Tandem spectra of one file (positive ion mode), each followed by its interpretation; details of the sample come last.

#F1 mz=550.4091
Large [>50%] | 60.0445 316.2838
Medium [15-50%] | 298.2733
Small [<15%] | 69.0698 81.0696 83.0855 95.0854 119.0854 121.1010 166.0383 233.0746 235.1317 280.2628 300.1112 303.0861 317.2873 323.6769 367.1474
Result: Composition C32H56NO6+; not identified further. Elutes at 5.7 min.
Peaks: 60.0445: C2H6NO+; 95.0854: C7H11+; 119.0854: C9H11+; 280.2628: C18H34NO+; 298.2733: C18H36NO2+; 316.2838: C18H38NO3+

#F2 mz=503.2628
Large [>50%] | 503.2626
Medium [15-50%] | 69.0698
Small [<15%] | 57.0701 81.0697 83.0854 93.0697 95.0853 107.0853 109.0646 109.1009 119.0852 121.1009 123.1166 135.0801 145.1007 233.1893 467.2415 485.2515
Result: Formula only (level 4): ion C28H39O8+; adduct uncertain. Elutes at 5.8 min.
Peaks: 57.0701: C4H9+; 69.0698: C5H9+; 81.0697: C6H9+; 83.0854: C6H11+; 93.0697: C7H9+; 95.0853: C7H11+; 107.0853: C8H11+; 109.0646: C7H9O+; 109.1009: C8H13+; 119.0852: C9H11+; 121.1009: C9H13+; 123.1166: C9H15+; 135.0801: C9H11O+; 145.1007: C11H13+; 233.1893: C16H25O+; 467.2415: C28H35O6+; 485.2515: C28H37O7+; 503.2626: precursor

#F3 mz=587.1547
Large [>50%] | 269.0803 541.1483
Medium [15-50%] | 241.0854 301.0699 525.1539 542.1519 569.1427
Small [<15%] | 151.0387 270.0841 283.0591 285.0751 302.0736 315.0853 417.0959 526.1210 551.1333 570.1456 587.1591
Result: C32H27O11+; most likely C32H26O11 as [M+H]+. No structure assigned. Elutes at 5.8 min.
Peaks: 151.0387: C8H7O3+; 241.0854: C15H13O3+; 269.0803: C16H13O4+; 283.0591: C16H11O5+; 285.0751: C16H13O5+; 301.0699: C16H13O6+; 315.0853: C17H15O6+; 417.0959: C24H17O7+; 525.1539: C31H25O8+; 541.1483: C31H25O9+; 551.1333: C32H23O9+; 569.1427: C32H25O10+; 587.1591: precursor
Chance of each structure for C32H26O11 [M+H]+: ascomlactone A, COc1cc(O)c2c(c1)C(O)C(c1cc(OC)cc3oc4cc(C)cc(O)c4c(=O)c13)OC(=O)c1c(O)cc(C)cc1O2 (33%); Ascomindone A, COc1cc(O)c(Oc2cc(C)cc(O)c2C(=O)O)c(C2=C(c3c(O)cc(C)cc3O)c3c(O)cc(OC)cc3C2=O)c1 (8%); none of these (59%)

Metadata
Sample origin: Alternaria
Acquired on: Q Exactive
Extract: ethyl acetate
Method: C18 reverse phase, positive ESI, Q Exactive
Time: 3 weeks
Material: fungal culture extract
Title: Chemical and Genetic Fungal Diversity
